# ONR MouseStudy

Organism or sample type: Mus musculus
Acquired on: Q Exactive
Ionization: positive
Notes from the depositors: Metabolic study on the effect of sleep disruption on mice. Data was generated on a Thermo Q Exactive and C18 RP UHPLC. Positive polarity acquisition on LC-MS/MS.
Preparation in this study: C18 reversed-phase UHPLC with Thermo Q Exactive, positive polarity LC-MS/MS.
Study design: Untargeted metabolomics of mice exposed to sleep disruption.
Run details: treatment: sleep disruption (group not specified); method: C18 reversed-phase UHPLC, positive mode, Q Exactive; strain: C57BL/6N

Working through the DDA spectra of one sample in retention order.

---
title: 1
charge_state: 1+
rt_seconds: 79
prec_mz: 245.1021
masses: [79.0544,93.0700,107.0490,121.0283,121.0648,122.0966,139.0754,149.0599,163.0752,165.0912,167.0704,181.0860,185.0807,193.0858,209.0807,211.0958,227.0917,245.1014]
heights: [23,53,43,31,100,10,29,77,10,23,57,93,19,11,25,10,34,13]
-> Likely formula C11H16O6 ([M+H]+, ion C11H17O6+). (p = 0.95).
Assigned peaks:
- 79.0544 C6H7+
- 93.0700 C7H9+
- 107.0490 C7H7O+
- 121.0283 C7H5O2+
- 121.0648 C8H9O+
- 139.0754 C8H11O2+
- 149.0599 C9H9O2+ (loss of C2H8O4)
- 163.0752 C10H11O2+ (loss of CH6O4)
- 165.0912 C10H13O2+ (loss of CH4O4)
- 167.0704 C9H11O3+ (loss of C2H6O3)
- 181.0860 C10H13O3+ (loss of CH2O2 + H2O)
- 185.0807 C9H13O4+ (loss of C2H4O2)
- 209.0807 C11H13O4+ (loss of 2 H2O)
- 227.0917 C11H15O5+ (loss of H2O)
- 245.1014 C11H17O6+ precursor

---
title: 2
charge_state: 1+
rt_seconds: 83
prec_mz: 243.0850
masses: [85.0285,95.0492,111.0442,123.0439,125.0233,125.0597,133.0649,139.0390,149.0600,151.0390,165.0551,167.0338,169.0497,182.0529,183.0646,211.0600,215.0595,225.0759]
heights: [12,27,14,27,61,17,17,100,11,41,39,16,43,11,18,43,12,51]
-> Likely formula C11H14O6 ([M+H]+, ion C11H15O6+). (p = 0.93).
Assigned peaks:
- 85.0285 C4H5O2+
- 95.0492 C6H7O+
- 111.0442 C6H7O2+
- 123.0439 C7H7O2+
- 125.0233 C6H5O3+
- 125.0597 C7H9O2+
- 133.0649 C9H9O+
- 139.0390 C7H7O3+
- 149.0600 C9H9O2+ (loss of C2H6O4)
- 151.0390 C8H7O3+ (loss of C3H8O3)
- 165.0551 C9H9O3+ (loss of C2H6O3)
- 167.0338 C8H7O4+ (loss of C3H8O2)
- 169.0497 C8H9O4+ (loss of C3H6O2)
- 183.0646 C9H11O4+ (loss of C2H4O2)
- 211.0600 C10H11O5+ (loss of CH4O)
- 225.0759 C11H13O5+ (loss of H2O)

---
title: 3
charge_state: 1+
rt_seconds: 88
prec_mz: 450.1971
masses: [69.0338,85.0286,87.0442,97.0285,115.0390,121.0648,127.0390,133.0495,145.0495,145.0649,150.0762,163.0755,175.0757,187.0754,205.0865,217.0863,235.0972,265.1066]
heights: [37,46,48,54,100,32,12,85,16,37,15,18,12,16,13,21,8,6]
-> osmanthuside H, OCC1(O)COC(OCC2OC(OCCc3ccc(O)cc3)C(O)C(O)C2O)C1O or a close isomer (C19H28O11, [M+NH4]+). Likely class: Phenols. (p = 0.92).
Assigned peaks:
- 69.0338 C4H5O+
- 85.0286 C4H5O2+
- 87.0442 C4H7O2+
- 97.0285 C5H5O2+
- 115.0390 C5H7O3+
- 121.0648 C8H9O+
- 127.0390 C6H7O3+
- 133.0495 C5H9O4+
- 145.0495 C6H9O4+
- 145.0649 C10H9O+
- 150.0762 C5H12NO4+
- 163.0755 C10H11O2+
- 175.0757 C11H11O2+
- 187.0754 C12H11O2+
- 205.0865 C12H13O3+
- 217.0863 C13H13O3+
- 235.0972 C13H15O4+

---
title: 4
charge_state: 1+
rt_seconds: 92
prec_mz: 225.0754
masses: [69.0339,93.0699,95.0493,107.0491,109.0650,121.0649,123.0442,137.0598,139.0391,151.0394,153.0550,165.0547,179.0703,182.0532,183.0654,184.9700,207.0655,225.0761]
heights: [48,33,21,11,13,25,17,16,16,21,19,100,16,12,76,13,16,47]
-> Composition C11H13O5+; not identified further. (p = 1.00).
Assigned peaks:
- 69.0339 C4H5O+
- 93.0699 C7H9+
- 95.0493 C6H7O+
- 107.0491 C7H7O+
- 109.0650 C7H9O+
- 121.0649 C8H9O+
- 123.0442 C7H7O2+
- 137.0598 C8H9O2+ (loss of C3H4O3)
- 139.0391 C7H7O3+ (loss of C4H6O2)
- 151.0394 C8H7O3+ (loss of C3H6O2)
- 153.0550 C8H9O3+ (loss of C3H4O2)
- 165.0547 C9H9O3+ (loss of C2H4O2)
- 179.0703 C10H11O3+ (loss of CH2O2)
- 183.0654 C9H11O4+ (loss of C2H2O)
- 207.0655 C11H11O4+ (loss of H2O)
- 225.0761 C11H13O5+ precursor

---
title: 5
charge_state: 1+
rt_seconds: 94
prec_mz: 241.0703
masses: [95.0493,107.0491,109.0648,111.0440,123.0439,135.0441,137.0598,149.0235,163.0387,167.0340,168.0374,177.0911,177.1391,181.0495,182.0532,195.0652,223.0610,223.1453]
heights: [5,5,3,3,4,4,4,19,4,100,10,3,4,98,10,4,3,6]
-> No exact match. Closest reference: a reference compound, COCC(=O)c1c(O)cc(O)cc1O ([M+H]+ 199.0601), shifted by +42.0106 (+C2H2O). So [M+H]+ of C11H12O6. The formula is firmer than the structure.
Assigned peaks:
- 107.0491 C7H7O+
- 111.0440 C6H7O2+
- 123.0439 C7H7O2+
- 135.0441 C8H7O2+
- 149.0235 C8H5O3+ (loss of C3H8O3)
- 163.0387 C9H7O3+ (loss of C2H6O3)
- 167.0340 C8H7O4+ (loss of C3H6O2)
- 181.0495 C9H9O4+ (loss of C2H4O2)
- 195.0652 C10H11O4+ (loss of CH2O2)
- 223.0610 C11H11O5+ (loss of H2O)

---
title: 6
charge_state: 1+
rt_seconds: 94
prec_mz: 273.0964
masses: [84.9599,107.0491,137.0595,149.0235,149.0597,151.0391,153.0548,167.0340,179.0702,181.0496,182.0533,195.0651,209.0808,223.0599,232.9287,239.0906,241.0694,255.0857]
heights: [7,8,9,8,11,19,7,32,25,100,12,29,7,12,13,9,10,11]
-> Likely formula C12H16O7 ([M+H]+, ion C12H17O7+). (p = 0.98).
Assigned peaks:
- 107.0491 C7H7O+
- 137.0595 C8H9O2+
- 149.0235 C8H5O3+
- 149.0597 C9H9O2+
- 151.0391 C8H7O3+
- 153.0548 C8H9O3+
- 167.0340 C8H7O4+
- 179.0702 C10H11O3+ (loss of C2H6O4)
- 181.0496 C9H9O4+ (loss of C3H8O3)
- 195.0651 C10H11O4+ (loss of C2H6O3)
- 209.0808 C11H13O4+ (loss of CH2O2 + H2O)
- 223.0599 C11H11O5+ (loss of CH6O2)
- 241.0694 C11H13O6+ (loss of CH4O)
- 255.0857 C12H15O6+ (loss of H2O)

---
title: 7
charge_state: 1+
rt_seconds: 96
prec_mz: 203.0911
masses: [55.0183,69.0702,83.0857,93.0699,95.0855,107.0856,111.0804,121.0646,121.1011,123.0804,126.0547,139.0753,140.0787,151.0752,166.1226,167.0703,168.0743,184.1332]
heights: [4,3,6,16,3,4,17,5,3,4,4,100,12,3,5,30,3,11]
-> Likely formula C9H14O5 ([M+H]+, ion C9H15O5+). (p = 0.86).
Assigned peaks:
- 55.0183 C3H3O+
- 83.0857 C6H11+
- 93.0699 C7H9+
- 107.0856 C8H11+ (loss of CH4O5)
- 111.0804 C7H11O+ (loss of C2H4O4)
- 121.0646 C8H9O+ (loss of CH6O4)
- 139.0753 C8H11O2+ (loss of CH2O2 + H2O)
- 167.0703 C9H11O3+ (loss of 2 H2O)

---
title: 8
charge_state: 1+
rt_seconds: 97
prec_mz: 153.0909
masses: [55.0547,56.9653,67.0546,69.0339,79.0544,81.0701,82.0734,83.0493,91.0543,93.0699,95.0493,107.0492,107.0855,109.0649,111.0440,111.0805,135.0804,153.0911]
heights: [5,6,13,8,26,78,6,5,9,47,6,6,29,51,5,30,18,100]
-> Composition C9H13O2+; not identified further. (p = 1.00).
Assigned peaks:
- 55.0547 C4H7+ (loss of C5H6O2)
- 67.0546 C5H7+ (loss of C4H6O2)
- 69.0339 C4H5O+ (loss of C5H8O)
- 79.0544 C6H7+ (loss of C3H6O2)
- 81.0701 C6H9+ (loss of C3H4O2)
- 83.0493 C5H7O+ (loss of C4H6O)
- 91.0543 C7H7+ (loss of C2H6O2)
- 93.0699 C7H9+ (loss of C2H4O2)
- 95.0493 C6H7O+ (loss of C3H6O)
- 107.0492 C7H7O+ (loss of C2H6O)
- 107.0855 C8H11+ (loss of CH2O2)
- 109.0649 C7H9O+ (loss of C2H4O)
- 111.0440 C6H7O2+ (loss of C3H6)
- 111.0805 C7H11O+ (loss of C2H2O)
- 135.0804 C9H11O+ (loss of H2O)
- 153.0911 C9H13O2+ precursor

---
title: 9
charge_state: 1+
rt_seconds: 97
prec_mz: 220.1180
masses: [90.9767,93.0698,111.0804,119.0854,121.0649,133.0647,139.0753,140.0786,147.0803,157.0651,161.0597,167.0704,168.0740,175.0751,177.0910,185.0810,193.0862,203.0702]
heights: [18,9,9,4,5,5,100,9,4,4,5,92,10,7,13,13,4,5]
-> Likely formula C9H14O5 ([M+NH4]+, ion C9H18NO5+). (p = 0.97).
Ranked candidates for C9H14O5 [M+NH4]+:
- 4-oxononanedioic acid, O=C(O)CCCCC(=O)CCC(=O)O, p=0.05
- 5-oxononanedioic acid, O=C(O)CCCC(=O)CCCC(=O)O, p=0.05
- not listed, p=0.90
Assigned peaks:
- 93.0698 C7H9+
- 111.0804 C7H11O+
- 121.0649 C8H9O+ (loss of CH9NO4)
- 139.0753 C8H11O2+ (loss of CH7NO3)
- 167.0704 C9H11O3+ (loss of 2 H2O + NH3)
- 185.0810 C9H13O4+ (loss of H2O + NH3)

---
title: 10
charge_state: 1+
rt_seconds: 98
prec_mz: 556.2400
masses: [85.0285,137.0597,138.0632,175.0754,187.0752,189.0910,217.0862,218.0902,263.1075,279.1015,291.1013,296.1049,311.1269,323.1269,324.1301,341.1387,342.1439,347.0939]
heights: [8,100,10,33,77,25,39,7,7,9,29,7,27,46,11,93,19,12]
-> COc1cc(C(O)C2COC(c3ccc(OC4OC(CO)C(O)C(O)C4O)c(OC)c3)C2CO)ccc1O or a close isomer (C26H34O12, [M+NH4]+). Likely class: Lignan glycosides. (p = 0.91).
Ranked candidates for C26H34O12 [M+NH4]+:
- olivil 4-O-glucopyranoside, COc1cc(CC2(O)COC(c3ccc(OC4OC(CO)C(O)C(O)C4O)c(OC)c3)C2CO)ccc1O, p=0.08
- COc1cc(C(O)C2COC(c3ccc(OC4OC(CO)C(O)C(O)C4O)c(OC)c3)C2CO)ccc1O, p=0.08
- Olivil 4'-O-glucoside, COc1cc(C2OCC(O)(Cc3ccc(OC4OC(CO)C(O)C(O)C4O)c(OC)c3)C2CO)ccc1O, p=0.06
- COc1cc2c(cc1O)CC(O)(CO)C(CO)C2c1ccc(OC2OC(CO)C(O)C(O)C2O)c(OC)c1, p=0.05
- Tanegoside (Not validated), COc1cc(C2OCC(C(OC3OC(CO)C(O)C(O)C3O)c3ccc(O)c(OC)c3)C2CO)ccc1O, p=0.04
- not listed, p=0.69
Assigned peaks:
- 85.0285 C4H5O2+
- 137.0597 C8H9O2+
- 175.0754 C11H11O2+
- 187.0752 C12H11O2+
- 189.0910 C12H13O2+
- 217.0862 C13H13O3+
- 263.1075 C18H15O2+
- 279.1015 C18H15O3+
- 291.1013 C19H15O3+

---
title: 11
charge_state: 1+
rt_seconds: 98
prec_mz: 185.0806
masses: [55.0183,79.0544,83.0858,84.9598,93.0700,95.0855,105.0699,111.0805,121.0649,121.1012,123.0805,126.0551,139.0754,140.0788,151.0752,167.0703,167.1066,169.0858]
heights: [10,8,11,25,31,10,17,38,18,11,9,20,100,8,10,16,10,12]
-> Likely formula C9H12O4 ([M+H]+, ion C9H13O4+). (p = 0.85).
Assigned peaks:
- 55.0183 C3H3O+
- 79.0544 C6H7+
- 83.0858 C6H11+
- 93.0700 C7H9+ (loss of C2H4O4)
- 95.0855 C7H11+ (loss of C2H2O4)
- 105.0699 C8H9+ (loss of CH4O4)
- 111.0805 C7H11O+ (loss of C2H2O3)
- 121.0649 C8H9O+ (loss of CH2O2 + H2O)
- 123.0805 C8H11O+ (loss of CH2O3)
- 139.0754 C8H11O2+ (loss of CH2O2)
- 167.0703 C9H11O3+ (loss of H2O)

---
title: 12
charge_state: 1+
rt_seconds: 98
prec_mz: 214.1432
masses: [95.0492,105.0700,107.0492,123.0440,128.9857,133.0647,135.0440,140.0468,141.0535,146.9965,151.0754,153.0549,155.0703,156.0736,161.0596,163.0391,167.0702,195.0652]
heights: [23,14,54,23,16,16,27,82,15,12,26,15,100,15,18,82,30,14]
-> Likely formula C11H16O3 ([M+NH4]+, ion C11H20NO3+). (p = 0.98).
Assigned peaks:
- 95.0492 C6H7O+
- 105.0700 C8H9+
- 107.0492 C7H7O+
- 133.0647 C9H9O+ (loss of C2H11NO2)
- 140.0468 C7H8O3+•
- 151.0754 C9H11O2+ (loss of C2H9NO)
- 155.0703 C8H11O3+ (loss of C3H9N)

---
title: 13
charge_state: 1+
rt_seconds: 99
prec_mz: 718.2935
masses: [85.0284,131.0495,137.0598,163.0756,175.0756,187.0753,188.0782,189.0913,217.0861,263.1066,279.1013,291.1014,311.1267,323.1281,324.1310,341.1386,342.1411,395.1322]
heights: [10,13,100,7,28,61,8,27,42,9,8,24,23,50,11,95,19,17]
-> Likely formula C32H44O17 ([M+NH4]+, ion C32H48NO17+). Likely class: Lignan glycosides. (p = 0.97).
Assigned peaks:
- 85.0284 C4H5O2+
- 131.0495 C9H7O+
- 137.0598 C8H9O2+
- 163.0756 C10H11O2+
- 175.0756 C11H11O2+
- 187.0753 C12H11O2+
- 189.0913 C12H13O2+
- 217.0861 C13H13O3+
- 263.1066 C18H15O2+
- 279.1013 C18H15O3+
- 291.1014 C19H15O3+
- 311.1267 C19H19O4+
- 323.1281 C20H19O4+
- 341.1386 C20H21O5+
- 395.1322 C19H23O9+

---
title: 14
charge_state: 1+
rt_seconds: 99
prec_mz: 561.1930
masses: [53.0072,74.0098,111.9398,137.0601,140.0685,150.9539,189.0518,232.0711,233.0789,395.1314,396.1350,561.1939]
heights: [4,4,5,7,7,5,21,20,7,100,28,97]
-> Likely formula C26H34O12 ([M+Na]+, ion C26H34NaO12+). (p = 0.98).
Assigned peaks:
- 137.0601 C8H9O2+
- 189.0518 C9H10NaO3+
- 232.0711 C11H13NaO4+•
- 233.0789 C11H14NaO4+
- 395.1314 C17H24NaO9+
- 561.1939 C26H34NaO12+ precursor

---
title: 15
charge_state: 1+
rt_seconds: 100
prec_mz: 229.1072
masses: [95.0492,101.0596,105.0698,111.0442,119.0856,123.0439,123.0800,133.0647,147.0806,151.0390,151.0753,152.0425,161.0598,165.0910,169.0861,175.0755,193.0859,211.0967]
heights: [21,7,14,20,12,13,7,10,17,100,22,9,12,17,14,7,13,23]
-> Composition C11H17O5+; not identified further. (p = 0.91).
Assigned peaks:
- 95.0492 C6H7O+
- 101.0596 C5H9O2+
- 105.0698 C8H9+
- 111.0442 C6H7O2+
- 119.0856 C9H11+
- 123.0439 C7H7O2+
- 123.0800 C8H11O+
- 133.0647 C9H9O+ (loss of C2H8O4)
- 147.0806 C10H11O+ (loss of CH6O4)
- 151.0390 C8H7O3+ (loss of C3H10O2)
- 151.0753 C9H11O2+ (loss of C2H6O3)
- 161.0598 C10H9O2+ (loss of CH8O3)
- 165.0910 C10H13O2+ (loss of CH2O2 + H2O)
- 169.0861 C9H13O3+ (loss of C2H4O2)
- 175.0755 C11H11O2+ (loss of 3 H2O)
- 193.0859 C11H13O3+ (loss of 2 H2O)
- 211.0967 C11H15O4+ (loss of H2O)

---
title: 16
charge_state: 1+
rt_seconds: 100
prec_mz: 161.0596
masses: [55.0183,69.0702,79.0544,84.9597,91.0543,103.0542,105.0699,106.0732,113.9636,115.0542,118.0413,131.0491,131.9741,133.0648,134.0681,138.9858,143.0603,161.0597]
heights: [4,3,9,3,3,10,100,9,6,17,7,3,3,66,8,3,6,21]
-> Composition C10H9O2+; not identified further. (p = 1.00).
Assigned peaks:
- 55.0183 C3H3O+
- 79.0544 C6H7+ (loss of C4H2O2)
- 103.0542 C8H7+ (loss of C2H2O2)
- 105.0699 C8H9+ (loss of C2O2)
- 115.0542 C9H7+ (loss of CH2O2)
- 133.0648 C9H9O+ (loss of CO)
- 161.0597 C10H9O2+ precursor

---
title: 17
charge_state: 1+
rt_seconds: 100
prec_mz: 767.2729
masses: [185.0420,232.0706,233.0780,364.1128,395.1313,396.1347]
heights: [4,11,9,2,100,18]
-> Composition C34H48NaO18+; not identified further. Likely class: Organooxygen compounds. (p = 0.98).
Assigned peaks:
- 185.0420 C6H10NaO5+
- 232.0706 C11H13NaO4+•
- 233.0780 C11H14NaO4+
- 395.1313 C17H24NaO9+

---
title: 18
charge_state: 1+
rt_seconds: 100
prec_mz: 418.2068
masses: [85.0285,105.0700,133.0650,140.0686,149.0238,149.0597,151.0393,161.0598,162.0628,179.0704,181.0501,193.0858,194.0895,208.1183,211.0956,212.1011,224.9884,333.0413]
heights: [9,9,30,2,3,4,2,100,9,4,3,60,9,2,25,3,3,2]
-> Likely formula C19H28O9 ([M+NH4]+, ion C19H32NO9+). Likely class: Organooxygen compounds. (p = 0.99).
Ranked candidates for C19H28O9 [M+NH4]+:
- CCOCC=Cc1cc(OC)c(OC2OC(CO)C(O)C(O)C2O)c(OC)c1, p=0.30
- CCOC1C(O)C(CO)OC(Oc2c(OC)cc(C=CCO)cc2OC)C1O, p=0.10
- not listed, p=0.60
Assigned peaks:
- 85.0285 C4H5O2+
- 105.0700 C8H9+
- 133.0650 C9H9O+
- 149.0597 C9H9O2+
- 161.0598 C10H9O2+
- 193.0858 C11H13O3+
- 211.0956 C11H15O4+

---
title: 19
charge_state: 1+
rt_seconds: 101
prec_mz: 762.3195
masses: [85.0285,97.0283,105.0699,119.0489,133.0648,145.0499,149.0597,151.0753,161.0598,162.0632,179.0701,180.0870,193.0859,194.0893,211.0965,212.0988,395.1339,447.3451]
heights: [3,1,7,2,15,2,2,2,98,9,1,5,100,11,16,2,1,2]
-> Likely formula C34H48O18 ([M+NH4]+, ion C34H52NO18+). (p = 0.99).
Assigned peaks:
- 105.0699 C8H9+
- 133.0648 C9H9O+
- 161.0598 C10H9O2+
- 180.0870 C6H14NO5+
- 193.0859 C11H13O3+
- 211.0965 C11H15O4+

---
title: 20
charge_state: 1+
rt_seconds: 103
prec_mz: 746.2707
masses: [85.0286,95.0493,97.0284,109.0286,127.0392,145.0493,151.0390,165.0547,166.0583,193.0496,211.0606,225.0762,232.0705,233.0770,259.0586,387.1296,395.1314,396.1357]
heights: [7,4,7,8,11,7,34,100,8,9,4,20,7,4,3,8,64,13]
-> Likely formula C29H44O21 ([M+NH4]+, ion C29H48NO21+). (p = 0.92).
Assigned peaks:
- 85.0286 C4H5O2+
- 97.0284 C5H5O2+
- 109.0286 C6H5O2+
- 127.0392 C6H7O3+
- 145.0493 C6H9O4+
- 151.0390 C8H7O3+
- 165.0547 C9H9O3+
- 193.0496 C10H9O4+
- 225.0762 C11H13O5+
- 387.1296 C17H23O10+

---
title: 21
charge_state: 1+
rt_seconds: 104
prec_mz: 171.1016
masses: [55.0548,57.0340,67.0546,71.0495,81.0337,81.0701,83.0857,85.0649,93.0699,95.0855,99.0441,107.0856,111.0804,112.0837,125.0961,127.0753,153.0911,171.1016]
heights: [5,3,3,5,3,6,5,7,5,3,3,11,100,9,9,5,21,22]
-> Level 3: related to the [M+H]+ ion of 6-[(2Z)-pent-2-en-1-yl]oxan-2-one, CCC=CCC1CCCC(=O)O1, with +O -CH2 (+1.9793 Da). So [M+H]+ of C9H14O3. The scaffold is a hypothesis.
Assigned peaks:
- 55.0548 C4H7+
- 57.0340 C3H5O+
- 67.0546 C5H7+
- 71.0495 C4H7O+
- 81.0337 C5H5O+ (loss of C4H10O2)
- 81.0701 C6H9+ (loss of C3H6O3)
- 83.0857 C6H11+ (loss of C3H4O3)
- 85.0649 C5H9O+ (loss of C4H6O2)
- 93.0699 C7H9+ (loss of C2H6O3)
- 95.0855 C7H11+ (loss of C2H4O3)
- 99.0441 C5H7O2+ (loss of C4H8O)
- 107.0856 C8H11+ (loss of CH2O2 + H2O)
- 111.0804 C7H11O+ (loss of C2H4O2)
- 125.0961 C8H13O+ (loss of CH2O2)
- 127.0753 C7H11O2+ (loss of C2H4O)
- 153.0911 C9H13O2+ (loss of H2O)
- 171.1016 C9H15O3+ precursor

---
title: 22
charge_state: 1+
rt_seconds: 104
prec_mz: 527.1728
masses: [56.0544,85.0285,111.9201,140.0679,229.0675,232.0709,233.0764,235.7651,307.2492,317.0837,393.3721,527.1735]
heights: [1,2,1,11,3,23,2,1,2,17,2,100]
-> Composition C22H32NaO13+; not identified further. (p = 0.97).
Ranked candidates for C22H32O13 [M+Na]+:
- Tinosinen, COc1cc(C=CCO)cc(OC)c1OC1OC(CO)C(O)C(OC2OCC(O)(CO)C2O)C1O, p=0.16
- COc1cc(C=CCO)cc(OC)c1OC1OC(CO)C(O)C(O)C1OC1OCC(O)(CO)C1O, p=0.09
- COc1cc(C=CCO)cc(OC)c1OC1OC(CO)C(O)C(OC2OCC(O)(OC)C2O)C1O, p=0.05
- COc1cc(C=CCO)cc(OC)c1OC1OCC(O)(COC2OC(CO)C(O)C(O)C2O)C1O, p=0.04
- not listed, p=0.66
Assigned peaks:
- 85.0285 C4H5O2+
- 229.0675 C8H14NaO6+
- 232.0709 C11H13NaO4+•
- 317.0837 C11H18NaO9+
- 527.1735 C22H32NaO13+ precursor

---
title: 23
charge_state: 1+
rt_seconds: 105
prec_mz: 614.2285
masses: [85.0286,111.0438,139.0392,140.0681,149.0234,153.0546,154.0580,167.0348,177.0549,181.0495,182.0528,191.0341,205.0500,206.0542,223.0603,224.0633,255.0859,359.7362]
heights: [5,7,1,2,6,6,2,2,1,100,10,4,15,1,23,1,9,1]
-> Likely formula C24H36O17 ([M+NH4]+, ion C24H40NO17+). Likely class: Prenol lipids. (p = 0.99).
Assigned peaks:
- 85.0286 C4H5O2+
- 111.0438 C6H7O2+
- 149.0234 C8H5O3+
- 153.0546 C8H9O3+
- 181.0495 C9H9O4+
- 205.0500 C11H9O4+
- 223.0603 C11H11O5+
- 255.0859 C12H15O6+

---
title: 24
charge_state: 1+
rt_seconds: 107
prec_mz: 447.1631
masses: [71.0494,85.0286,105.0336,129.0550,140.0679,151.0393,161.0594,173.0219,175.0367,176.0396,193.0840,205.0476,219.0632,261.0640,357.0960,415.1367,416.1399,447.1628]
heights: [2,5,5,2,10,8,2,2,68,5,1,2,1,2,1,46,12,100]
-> Likely formula C21H28O9 ([M+Na]+, ion C21H28NaO9+). (p = 0.97).
Ranked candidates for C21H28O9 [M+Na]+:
- COc1cc(C(OC)C(CO)Oc2ccc(C(O)C(O)CO)cc2OC)ccc1O, p=0.10
- not listed, p=0.90
Assigned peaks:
- 85.0286 C4H5O2+
- 105.0336 C7H5O+
- 151.0393 C8H7O3+
- 175.0367 C8H8NaO3+
- 415.1367 C20H24NaO8+ (loss of CH4O)
- 447.1628 C21H28NaO9+ precursor

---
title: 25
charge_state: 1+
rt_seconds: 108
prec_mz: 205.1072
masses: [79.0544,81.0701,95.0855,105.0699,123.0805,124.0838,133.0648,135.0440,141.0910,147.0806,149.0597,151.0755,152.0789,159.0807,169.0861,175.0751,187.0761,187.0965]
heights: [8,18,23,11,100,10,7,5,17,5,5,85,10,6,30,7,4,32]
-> Likely formula C9H16O5 ([M+H]+, ion C9H17O5+). (p = 0.96).
Assigned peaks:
- 79.0544 C6H7+
- 81.0701 C6H9+
- 95.0855 C7H11+
- 105.0699 C8H9+
- 123.0805 C8H11O+ (loss of CH6O4)
- 133.0648 C9H9O+ (loss of H8O4)
- 135.0440 C8H7O2+ (loss of CH10O3)
- 141.0910 C8H13O2+ (loss of CH2O2 + H2O)
- 151.0755 C9H11O2+ (loss of 3 H2O)
- 169.0861 C9H13O3+ (loss of 2 H2O)
- 187.0965 C9H15O4+ (loss of H2O)

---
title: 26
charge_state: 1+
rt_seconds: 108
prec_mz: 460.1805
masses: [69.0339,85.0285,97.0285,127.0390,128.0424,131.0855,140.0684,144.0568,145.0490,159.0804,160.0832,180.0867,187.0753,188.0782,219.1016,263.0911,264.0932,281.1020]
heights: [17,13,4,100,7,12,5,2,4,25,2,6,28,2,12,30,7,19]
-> Likely formula C20H26O11 ([M+NH4]+, ion C20H30NO11+). (p = 0.96).
Assigned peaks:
- 69.0339 C4H5O+
- 85.0285 C4H5O2+
- 127.0390 C6H7O3+
- 131.0855 C10H11+
- 145.0490 C6H9O4+
- 159.0804 C11H11O+
- 180.0867 C6H14NO5+
- 187.0753 C12H11O2+
- 219.1016 C13H15O3+
- 263.0911 C14H15O5+
- 281.1020 C14H17O6+

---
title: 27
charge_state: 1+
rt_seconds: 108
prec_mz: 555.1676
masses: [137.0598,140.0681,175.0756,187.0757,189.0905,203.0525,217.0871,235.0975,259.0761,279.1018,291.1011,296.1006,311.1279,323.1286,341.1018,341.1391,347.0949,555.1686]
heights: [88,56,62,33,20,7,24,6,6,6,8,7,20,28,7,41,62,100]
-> No confident match or formula.

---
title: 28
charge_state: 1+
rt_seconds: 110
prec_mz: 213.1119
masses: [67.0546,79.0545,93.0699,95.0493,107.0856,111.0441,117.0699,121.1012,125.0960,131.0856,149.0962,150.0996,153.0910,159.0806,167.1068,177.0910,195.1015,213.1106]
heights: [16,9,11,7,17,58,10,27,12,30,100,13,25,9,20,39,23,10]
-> Composition C11H17O4+; not identified further. (p = 1.00).
Assigned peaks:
- 67.0546 C5H7+
- 79.0545 C6H7+
- 93.0699 C7H9+
- 95.0493 C6H7O+
- 107.0856 C8H11+
- 111.0441 C6H7O2+
- 117.0699 C9H9+ (loss of C2H8O4)
- 121.1012 C9H13+ (loss of C2H4O4)
- 125.0960 C8H13O+ (loss of C3H4O3)
- 131.0856 C10H11+ (loss of CH6O4)
- 149.0962 C10H13O+ (loss of CH2O2 + H2O)
- 153.0910 C9H13O2+ (loss of C2H4O2)
- 159.0806 C11H11O+ (loss of 3 H2O)
- 167.1068 C10H15O2+ (loss of CH2O2)
- 177.0910 C11H13O2+ (loss of 2 H2O)
- 195.1015 C11H15O3+ (loss of H2O)
- 213.1106 C11H17O4+ precursor

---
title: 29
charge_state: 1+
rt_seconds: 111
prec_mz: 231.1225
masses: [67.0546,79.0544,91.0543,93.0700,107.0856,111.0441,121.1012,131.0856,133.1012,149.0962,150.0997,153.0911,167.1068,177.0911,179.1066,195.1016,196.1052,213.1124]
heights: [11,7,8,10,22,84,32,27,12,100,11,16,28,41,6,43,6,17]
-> Likely formula C11H18O5 ([M+H]+, ion C11H19O5+). (p = 0.91).
Ranked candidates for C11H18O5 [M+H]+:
- 6-oxoundecanedioic acid, O=C(O)CCCCC(=O)CCCCC(=O)O, p=0.10
- not listed, p=0.90
Assigned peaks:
- 67.0546 C5H7+
- 79.0544 C6H7+
- 91.0543 C7H7+
- 93.0700 C7H9+
- 107.0856 C8H11+
- 111.0441 C6H7O2+
- 121.1012 C9H13+
- 131.0856 C10H11+
- 133.1012 C10H13+ (loss of CH6O5)
- 149.0962 C10H13O+ (loss of CH6O4)
- 153.0911 C9H13O2+ (loss of C2H6O3)
- 167.1068 C10H15O2+ (loss of CH2O2 + H2O)
- 177.0911 C11H13O2+ (loss of 3 H2O)
- 195.1016 C11H15O3+ (loss of 2 H2O)
- 213.1124 C11H17O4+ (loss of H2O)
